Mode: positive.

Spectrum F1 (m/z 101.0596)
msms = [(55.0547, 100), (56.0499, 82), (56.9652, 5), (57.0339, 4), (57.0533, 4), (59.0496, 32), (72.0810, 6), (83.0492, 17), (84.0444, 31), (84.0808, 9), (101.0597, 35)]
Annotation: Ion C5H9O2+, likely [M+H]+ of C5H8O2; structure open. (p = 0.98). Elutes at 0.3 min.
Ranked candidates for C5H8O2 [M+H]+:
- 5-valerolactone, O=C1CCCCO1 (0.49)
- 4-pentenoic acid, C=CCCC(=O)O (0.05)
- Gamma-Valerolactone, CC1CCC(=O)O1 (0.05)
- Glutaraldehyde, O=CCCCC=O (0.03)
- other (0.38)
Annotated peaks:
- 101.0597 C5H9O2+ (precursor)
- 83.0492 C5H7O+
- 59.0496 C3H7O+
- 55.0547 C4H7+

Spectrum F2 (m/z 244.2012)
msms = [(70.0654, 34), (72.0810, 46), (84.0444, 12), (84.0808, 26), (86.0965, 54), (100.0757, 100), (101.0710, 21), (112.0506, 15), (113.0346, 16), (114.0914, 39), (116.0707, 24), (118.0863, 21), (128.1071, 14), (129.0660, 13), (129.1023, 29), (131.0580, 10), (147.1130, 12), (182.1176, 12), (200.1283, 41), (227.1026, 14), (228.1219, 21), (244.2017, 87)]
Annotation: The ion is C12H26N3O2+. (p = 0.93). Elutes at 0.5 min.
Annotated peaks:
- 244.2017 C12H26N3O2+ (precursor)
- 147.1130 C6H15N2O2+
- 129.1023 C6H13N2O+
- 129.0660 C5H9N2O2+
- 128.1071 C7H14NO+
- 118.0863 C5H12NO2+
- 116.0707 C5H10NO2+
- 114.0914 C6H12NO+
- 113.0346 C4H5N2O2+
- 112.0506 C4H6N3O+
- 101.0710 C4H9N2O+
- 100.0757 C5H10NO+
- 86.0965 C5H12N+
- 84.0808 C5H10N+
- 84.0444 C4H6NO+
- 72.0810 C4H10N+
- 70.0654 C4H8N+

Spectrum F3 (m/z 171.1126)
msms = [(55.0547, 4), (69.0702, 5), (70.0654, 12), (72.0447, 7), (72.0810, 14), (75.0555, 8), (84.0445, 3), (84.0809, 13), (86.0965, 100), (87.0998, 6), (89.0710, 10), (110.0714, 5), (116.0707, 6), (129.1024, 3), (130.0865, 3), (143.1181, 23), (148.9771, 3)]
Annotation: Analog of Gly-Ile (CCC(C)C(NC(=O)CN)C(=O)O); mass difference -18.0106, -H2O. That gives C8H15N2O2+. The scaffold is a hypothesis. Elutes at 0.7 min.
Annotated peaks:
- 143.1181 C7H15N2O+
- 130.0865 C6H12NO2+
- 129.1024 C6H13N2O+
- 116.0707 C5H10NO2+
- 86.0965 C5H12N+
- 84.0809 C5H10N+
- 84.0445 C4H6NO+
- 75.0555 C2H7N2O+
- 72.0810 C4H10N+
- 70.0654 C4H8N+
- 69.0702 C5H9+
- 55.0547 C4H7+

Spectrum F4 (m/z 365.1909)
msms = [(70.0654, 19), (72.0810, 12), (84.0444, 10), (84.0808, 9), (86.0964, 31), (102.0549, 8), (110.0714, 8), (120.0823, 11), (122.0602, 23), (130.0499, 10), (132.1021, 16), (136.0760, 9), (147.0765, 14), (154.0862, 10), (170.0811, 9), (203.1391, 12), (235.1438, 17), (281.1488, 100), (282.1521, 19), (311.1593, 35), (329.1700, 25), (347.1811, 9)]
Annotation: Ion C15H29N2O8+, likely [M+H]+ of C15H28N2O8; structure open. Class: Carboxylic acids and derivatives. (p = 0.93). Elutes at 0.7 min.
Annotated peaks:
- 347.1811 C15H27N2O7+
- 329.1700 C15H25N2O6+
- 311.1593 C15H23N2O5+
- 281.1488 C14H21N2O4+
- 235.1438 C13H19N2O2+
- 203.1391 C9H19N2O3+
- 170.0811 C8H12NO3+
- 154.0862 C8H12NO2+
- 147.0765 C5H11N2O3+
- 136.0760 C8H10NO+
- 132.1021 C6H14NO2+
- 130.0499 C5H8NO3+
- 122.0602 C7H8NO+
- 102.0549 C4H8NO2+
- 86.0964 C5H12N+
- 84.0808 C5H10N+
- 84.0444 C4H6NO+
- 72.0810 C4H10N+
- 70.0654 C4H8N+

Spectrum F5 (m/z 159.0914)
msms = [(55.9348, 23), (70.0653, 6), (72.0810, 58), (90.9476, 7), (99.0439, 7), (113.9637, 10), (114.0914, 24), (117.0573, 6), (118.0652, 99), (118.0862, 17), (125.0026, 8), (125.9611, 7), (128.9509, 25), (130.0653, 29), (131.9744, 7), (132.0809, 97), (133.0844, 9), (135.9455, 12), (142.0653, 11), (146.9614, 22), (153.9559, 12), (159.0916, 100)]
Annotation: The ion is C10H11N2+. (p = 0.98). Elutes at 1.1 min.
Annotated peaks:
- 159.0916 C10H11N2+ (precursor)
- 142.0653 C10H8N+
- 132.0809 C9H10N+
- 130.0653 C9H8N+
- 118.0652 C8H8N+
- 70.0653 C4H8N+

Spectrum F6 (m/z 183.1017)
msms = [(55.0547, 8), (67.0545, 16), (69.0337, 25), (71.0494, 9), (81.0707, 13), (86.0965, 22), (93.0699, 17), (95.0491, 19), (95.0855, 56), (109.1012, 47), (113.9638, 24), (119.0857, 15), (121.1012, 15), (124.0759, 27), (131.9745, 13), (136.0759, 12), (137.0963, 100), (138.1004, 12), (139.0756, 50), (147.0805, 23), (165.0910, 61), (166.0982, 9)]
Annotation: Precursor ion composition C10H15O3+; no structure assigned. Elutes at 2.2 min.
Annotated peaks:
- 165.0910 C10H13O2+
- 147.0805 C10H11O+
- 139.0756 C8H11O2+
- 137.0963 C9H13O+
- 121.1012 C9H13+
- 119.0857 C9H11+
- 109.1012 C8H13+
- 95.0855 C7H11+
- 95.0491 C6H7O+
- 93.0699 C7H9+
- 81.0707 C6H9+
- 71.0494 C4H7O+
- 69.0337 C4H5O+
- 67.0545 C5H7+
- 55.0547 C4H7+

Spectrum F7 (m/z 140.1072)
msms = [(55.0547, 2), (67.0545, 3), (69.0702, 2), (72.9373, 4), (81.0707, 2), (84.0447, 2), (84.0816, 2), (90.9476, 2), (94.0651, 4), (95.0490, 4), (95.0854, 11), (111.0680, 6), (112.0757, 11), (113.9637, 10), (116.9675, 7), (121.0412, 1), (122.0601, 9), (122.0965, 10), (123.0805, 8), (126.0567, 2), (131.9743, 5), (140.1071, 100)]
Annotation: The ion is C8H14NO+. (p = 0.91). Elutes at 2.5 min.
Annotated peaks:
- 140.1071 C8H14NO+ (precursor)
- 123.0805 C8H11O+
- 122.0965 C8H12N+
- 112.0757 C6H10NO+
- 95.0854 C7H11+
- 95.0490 C6H7O+
- 94.0651 C6H8N+
- 84.0816 C5H10N+
- 84.0447 C4H6NO+
- 81.0707 C6H9+
- 69.0702 C5H9+
- 67.0545 C5H7+
- 55.0547 C4H7+

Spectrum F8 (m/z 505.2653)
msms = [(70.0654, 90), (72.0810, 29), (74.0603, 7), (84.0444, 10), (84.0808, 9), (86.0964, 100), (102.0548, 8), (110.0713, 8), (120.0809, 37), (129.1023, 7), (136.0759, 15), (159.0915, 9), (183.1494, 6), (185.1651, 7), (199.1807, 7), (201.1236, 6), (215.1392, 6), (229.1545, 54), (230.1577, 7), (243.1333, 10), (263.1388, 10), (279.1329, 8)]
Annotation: Ion C25H37N4O7+, likely [M+H]+ of C25H36N4O7; structure open. (p = 0.94). Elutes at 2.6 min.
Annotated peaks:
- 279.1329 C14H19N2O4+
- 263.1388 C14H19N2O3+
- 243.1333 C11H19N2O4+
- 229.1545 C11H21N2O3+
- 215.1392 C10H19N2O3+
- 201.1236 C9H17N2O3+
- 199.1807 C11H23N2O+
- 185.1651 C10H21N2O+
- 183.1494 C10H19N2O+
- 159.0915 C10H11N2+
- 136.0759 C8H10NO+
- 129.1023 C6H13N2O+
- 120.0809 C8H10N+
- 110.0713 C5H8N3+
- 102.0548 C4H8NO2+
- 86.0964 C5H12N+
- 84.0808 C5H10N+
- 84.0444 C4H6NO+
- 74.0603 C3H8NO+
- 72.0810 C4H10N+
- 70.0654 C4H8N+

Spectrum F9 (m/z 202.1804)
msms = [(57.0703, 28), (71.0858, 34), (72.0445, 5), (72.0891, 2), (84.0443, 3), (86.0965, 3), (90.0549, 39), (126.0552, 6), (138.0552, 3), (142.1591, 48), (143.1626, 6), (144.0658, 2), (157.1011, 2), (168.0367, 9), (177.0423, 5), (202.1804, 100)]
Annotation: Ion C11H24NO2+, likely [M+H]+ of C11H23NO2; structure open. Class: Carboxylic acids and derivatives. (p = 0.97). Elutes at 2.8 min.
Annotated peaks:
- 202.1804 C11H24NO2+ (precursor)
- 142.1591 C9H20N+
- 90.0549 C3H8NO2+
- 86.0965 C5H12N+
- 84.0443 C4H6NO+
- 72.0445 C3H6NO+
- 71.0858 C5H11+
- 57.0703 C4H9+

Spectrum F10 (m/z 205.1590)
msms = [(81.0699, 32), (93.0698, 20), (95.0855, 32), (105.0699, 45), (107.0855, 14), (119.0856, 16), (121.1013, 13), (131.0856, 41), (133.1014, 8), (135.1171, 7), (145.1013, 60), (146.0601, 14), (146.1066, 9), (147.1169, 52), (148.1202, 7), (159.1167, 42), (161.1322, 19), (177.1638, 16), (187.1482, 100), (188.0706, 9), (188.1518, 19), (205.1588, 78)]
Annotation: The ion is C14H21O+. (p = 1.00). Elutes at 2.8 min.
Annotated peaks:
- 205.1588 C14H21O+ (precursor)
- 187.1482 C14H19+
- 177.1638 C13H21+
- 161.1322 C12H17+
- 159.1167 C12H15+
- 147.1169 C11H15+
- 145.1013 C11H13+
- 135.1171 C10H15+
- 133.1014 C10H13+
- 131.0856 C10H11+
- 121.1013 C9H13+
- 119.0856 C9H11+
- 107.0855 C8H11+
- 105.0699 C8H9+
- 95.0855 C7H11+
- 93.0698 C7H9+
- 81.0699 C6H9+

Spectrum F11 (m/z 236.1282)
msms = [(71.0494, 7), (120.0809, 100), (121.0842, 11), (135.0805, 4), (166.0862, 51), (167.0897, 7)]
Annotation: Level 2: Phe-C4:0 | C13H17NO3 | [M+H]+ | CCCC(=O)NC(Cc1ccccc1)C(=O)O. Elutes at 3.2 min.
Annotated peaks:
- 166.0862 C9H12NO2+ from *NC(Cc1ccccc1)C(=O)O
- 120.0809 C8H10N+ phenylalanine immonium
- 71.0494 C4H7O+ from *C(=O)CCC

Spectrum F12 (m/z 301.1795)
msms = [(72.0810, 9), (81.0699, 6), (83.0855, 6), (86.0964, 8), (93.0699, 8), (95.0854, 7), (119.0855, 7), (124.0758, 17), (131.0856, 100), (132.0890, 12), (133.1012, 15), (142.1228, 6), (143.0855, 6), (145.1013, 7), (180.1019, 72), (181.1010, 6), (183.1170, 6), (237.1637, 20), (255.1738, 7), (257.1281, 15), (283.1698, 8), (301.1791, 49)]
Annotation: The ion is C19H25O3+. (p = 0.97). Elutes at 3.3 min.
Annotated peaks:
- 301.1791 C19H25O3+ (precursor)
- 283.1698 C19H23O2+
- 255.1738 C18H23O+
- 237.1637 C18H21+
- 183.1170 C14H15+
- 181.1010 C14H13+
- 145.1013 C11H13+
- 143.0855 C11H11+
- 133.1012 C10H13+
- 131.0856 C10H11+
- 119.0855 C9H11+
- 95.0854 C7H11+
- 93.0699 C7H9+
- 83.0855 C6H11+
- 81.0699 C6H9+

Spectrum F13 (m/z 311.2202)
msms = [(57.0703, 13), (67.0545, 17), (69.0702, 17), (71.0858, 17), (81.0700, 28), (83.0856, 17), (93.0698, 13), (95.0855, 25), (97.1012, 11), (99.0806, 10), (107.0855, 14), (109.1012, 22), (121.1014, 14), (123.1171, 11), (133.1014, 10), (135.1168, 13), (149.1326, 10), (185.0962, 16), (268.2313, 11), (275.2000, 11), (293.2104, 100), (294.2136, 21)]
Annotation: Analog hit: 8-hydroxy-8-(3-octyloxiran-2-yl)octanoic acid | CCCCCCCCC1OC1C(O)CCCCCCC(=O)O | [M+H-H2O]+ | delta +13.9793 | +O -H2. That gives C18H31O4+. The scaffold is a hypothesis. Elutes at 5.2 min.
Annotated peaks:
- 293.2104 C18H29O3+
- 275.2000 C18H27O2+
- 149.1326 C11H17+
- 135.1168 C10H15+
- 123.1171 C9H15+
- 121.1014 C9H13+
- 109.1012 C8H13+
- 107.0855 C8H11+
- 99.0806 C6H11O+
- 97.1012 C7H13+
- 95.0855 C7H11+
- 93.0698 C7H9+
- 83.0856 C6H11+
- 81.0700 C6H9+
- 71.0858 C5H11+
- 69.0702 C5H9+
- 67.0545 C5H7+
- 57.0703 C4H9+

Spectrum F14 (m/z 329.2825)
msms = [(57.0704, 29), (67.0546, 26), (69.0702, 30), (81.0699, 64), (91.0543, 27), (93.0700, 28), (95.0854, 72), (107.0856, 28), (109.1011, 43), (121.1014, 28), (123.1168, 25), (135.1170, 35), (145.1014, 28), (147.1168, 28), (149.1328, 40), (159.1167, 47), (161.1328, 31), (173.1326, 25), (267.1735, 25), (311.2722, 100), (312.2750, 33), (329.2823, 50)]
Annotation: The ion is C23H37O+. (p = 1.00). Elutes at 5.2 min.
Ranked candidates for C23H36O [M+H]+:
- CCC(C)C1CCC2C3=CC=C4CC(O)CCC4(C)C3CCC21C (0.13)
- other (0.87)
Annotated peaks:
- 329.2823 C23H37O+ (precursor)
- 311.2722 C23H35+
- 173.1326 C13H17+
- 161.1328 C12H17+
- 159.1167 C12H15+
- 149.1328 C11H17+
- 147.1168 C11H15+
- 145.1014 C11H13+
- 135.1170 C10H15+
- 123.1168 C9H15+
- 121.1014 C9H13+
- 109.1011 C8H13+
- 107.0856 C8H11+
- 95.0854 C7H11+
- 93.0700 C7H9+
- 91.0543 C7H7+
- 81.0699 C6H9+
- 69.0702 C5H9+
- 67.0546 C5H7+
- 57.0704 C4H9+

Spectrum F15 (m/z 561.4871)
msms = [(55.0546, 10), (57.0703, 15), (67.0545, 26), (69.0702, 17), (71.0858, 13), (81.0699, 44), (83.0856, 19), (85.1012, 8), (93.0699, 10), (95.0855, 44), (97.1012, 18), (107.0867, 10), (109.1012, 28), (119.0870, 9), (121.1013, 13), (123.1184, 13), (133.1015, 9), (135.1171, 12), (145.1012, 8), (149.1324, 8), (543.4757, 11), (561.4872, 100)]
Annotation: The ion is C36H65O4+. (p = 1.00). Elutes at 5.4 min.
Annotated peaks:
- 561.4872 C36H65O4+ (precursor)
- 543.4757 C36H63O3+
- 149.1324 C11H17+
- 145.1012 C11H13+
- 135.1171 C10H15+
- 133.1015 C10H13+
- 121.1013 C9H13+
- 109.1012 C8H13+
- 107.0867 C8H11+
- 97.1012 C7H13+
- 95.0855 C7H11+
- 93.0699 C7H9+
- 85.1012 C6H13+
- 83.0856 C6H11+
- 81.0699 C6H9+
- 71.0858 C5H11+
- 69.0702 C5H9+
- 67.0545 C5H7+
- 57.0703 C4H9+
- 55.0546 C4H7+

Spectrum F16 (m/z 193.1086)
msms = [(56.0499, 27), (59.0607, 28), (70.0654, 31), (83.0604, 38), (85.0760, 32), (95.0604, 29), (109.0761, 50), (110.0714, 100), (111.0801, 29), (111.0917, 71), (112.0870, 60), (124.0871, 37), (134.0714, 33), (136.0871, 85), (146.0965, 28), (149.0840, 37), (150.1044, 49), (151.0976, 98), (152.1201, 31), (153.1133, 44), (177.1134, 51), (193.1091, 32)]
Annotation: The ion is C9H13N4O+. Another ion of the same compound would help confirm this. (p = 0.97). Elutes at 6.0 min.
Annotated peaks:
- 193.1091 C9H13N4O+ (precursor)
- 151.0976 C7H11N4+
- 136.0871 C7H10N3+
- 134.0714 C7H8N3+
- 124.0871 C6H10N3+
- 112.0870 C5H10N3+
- 111.0917 C6H11N2+
- 111.0801 C7H11O+
- 110.0714 C5H8N3+
- 109.0761 C6H9N2+
- 95.0604 C5H7N2+
- 85.0760 C4H9N2+
- 83.0604 C4H7N2+
- 70.0654 C4H8N+
- 59.0607 C2H7N2+
- 56.0499 C3H6N+

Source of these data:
Source: Mus musculus
Mass spectrometer: Q-Exactive
Preparation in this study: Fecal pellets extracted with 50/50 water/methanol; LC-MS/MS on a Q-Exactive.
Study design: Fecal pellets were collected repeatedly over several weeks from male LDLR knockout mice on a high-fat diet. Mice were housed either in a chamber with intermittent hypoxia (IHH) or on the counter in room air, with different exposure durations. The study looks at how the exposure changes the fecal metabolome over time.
Latitude and longitude as deposited: 32.84 N, 117.26 W
Time: collection 13
Setting: On counter
Cage: 8
Medium: high-fat diet
Genotype: LDLR knockout
Extract: 50/50 water/methanol
Material: feces
Treatment: room air control
Dose: 6 weeks
Title: Mouse Fecal Metabolites
Tags: Mouse, Fecal, Feces
Accession: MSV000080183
